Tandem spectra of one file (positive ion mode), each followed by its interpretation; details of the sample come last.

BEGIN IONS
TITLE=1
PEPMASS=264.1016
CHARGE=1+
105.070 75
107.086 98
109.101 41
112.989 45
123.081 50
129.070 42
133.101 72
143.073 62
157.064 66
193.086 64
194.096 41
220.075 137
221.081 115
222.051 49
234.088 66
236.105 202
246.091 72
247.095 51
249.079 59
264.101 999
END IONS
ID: Ion C17H14NO2+, likely [M+H]+ of C17H13NO2; structure open. RT = 5.8 min.
Peak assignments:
- 264.101 = precursor
- 246.091 = C17H12NO+
- 236.105 = C16H14NO+
- 234.088 = C16H12NO+
- 220.075 = C15H10NO+
- 194.096 = C14H12N+
- 157.064 = C11H9O+
- 129.070 = C10H9+
- 105.070 = C8H9+

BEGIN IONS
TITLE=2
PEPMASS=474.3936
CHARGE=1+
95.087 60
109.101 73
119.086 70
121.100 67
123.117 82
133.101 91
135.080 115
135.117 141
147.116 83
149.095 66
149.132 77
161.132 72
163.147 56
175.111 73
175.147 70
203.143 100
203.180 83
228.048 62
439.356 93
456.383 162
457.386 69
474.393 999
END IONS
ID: Ion formula C30H52NO3+; adduct and structure open. RT = 5.2 min.
Peak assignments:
- 474.393 = precursor
- 456.383 = C30H50NO2+
- 439.356 = C30H47O2+
- 203.180 = C15H23+
- 203.143 = C14H19O+
- 175.147 = C13H19+
- 175.111 = C12H15O+
- 163.147 = C12H19+
- 161.132 = C12H17+
- 149.132 = C11H17+
- 149.095 = C10H13O+
- 147.116 = C11H15+
- 135.117 = C10H15+
- 135.080 = C9H11O+
- 133.101 = C10H13+
- 123.117 = C9H15+
- 121.100 = C9H13+
- 119.086 = C9H11+
- 109.101 = C8H13+
- 95.087 = C7H11+

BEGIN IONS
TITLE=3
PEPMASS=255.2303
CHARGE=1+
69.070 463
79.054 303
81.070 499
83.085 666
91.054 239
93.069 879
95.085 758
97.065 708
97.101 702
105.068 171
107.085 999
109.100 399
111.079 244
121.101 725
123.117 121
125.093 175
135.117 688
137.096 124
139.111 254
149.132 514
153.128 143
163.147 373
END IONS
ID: Ion formula C16H31O2+; adduct and structure open. Class: Fatty Acyls. RT = 6.6 min.
Peak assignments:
- 153.128 = C10H17O+
- 139.111 = C9H15O+
- 137.096 = C9H13O+
- 135.117 = C10H15+
- 123.117 = C9H15+
- 121.101 = C9H13+
- 111.079 = C7H11O+
- 109.100 = C8H13+
- 107.085 = C8H11+
- 105.068 = C8H9+
- 97.101 = C7H13+
- 97.065 = C6H9O+
- 95.085 = C7H11+
- 93.069 = C7H9+
- 91.054 = C7H7+
- 83.085 = C6H11+
- 81.070 = C6H9+
- 79.054 = C6H7+
- 69.070 = C5H9+

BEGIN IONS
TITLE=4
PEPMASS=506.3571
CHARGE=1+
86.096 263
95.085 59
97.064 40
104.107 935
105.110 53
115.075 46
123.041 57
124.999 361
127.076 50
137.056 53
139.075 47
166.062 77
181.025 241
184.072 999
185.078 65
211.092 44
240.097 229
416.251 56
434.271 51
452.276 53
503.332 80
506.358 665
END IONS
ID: [M+H]+ of LPC O-18:2, C26H52NO6P. RT = 7.0 min.
Peak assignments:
- 506.358 = precursor
- 240.097 = C8H19NO5P+
- 184.072 = C5H15NO4P+
- 181.025 = C5H10O5P+
- 166.062 = C5H13NO3P+
- 139.075 = C8H11O2+
- 127.076 = C7H11O2+
- 124.999 = C2H6O4P+
- 115.075 = C6H11O2+
- 104.107 = C5H14NO+
- 97.064 = C6H9O+
- 95.085 = C7H11+
- 86.096 = C5H12N+

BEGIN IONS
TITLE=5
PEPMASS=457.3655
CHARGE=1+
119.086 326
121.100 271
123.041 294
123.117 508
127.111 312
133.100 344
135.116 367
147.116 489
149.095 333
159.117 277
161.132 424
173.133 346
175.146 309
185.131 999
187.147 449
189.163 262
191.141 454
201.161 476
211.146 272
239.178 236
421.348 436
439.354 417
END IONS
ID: Ion formula C30H49O3+; adduct and structure open. RT = 6.2 min.
Peak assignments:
- 439.354 = C30H47O2+
- 421.348 = C30H45O+
- 239.178 = C18H23+
- 211.146 = C16H19+
- 201.161 = C15H21+
- 191.141 = C13H19O+
- 189.163 = C14H21+
- 187.147 = C14H19+
- 185.131 = C14H17+
- 175.146 = C13H19+
- 173.133 = C13H17+
- 161.132 = C12H17+
- 159.117 = C12H15+
- 149.095 = C10H13O+
- 147.116 = C11H15+
- 135.116 = C10H15+
- 133.100 = C10H13+
- 127.111 = C8H15O+
- 123.117 = C9H15+
- 121.100 = C9H13+
- 119.086 = C9H11+

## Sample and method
Organism or sample type: Mus musculus
Instrument: maXis
Preparation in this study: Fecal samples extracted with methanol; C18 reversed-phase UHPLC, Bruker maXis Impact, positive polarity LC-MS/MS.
Extract: methanol
Method: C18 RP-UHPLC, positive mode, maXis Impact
Material: feces
Dataset: SEED Mouse Fecal
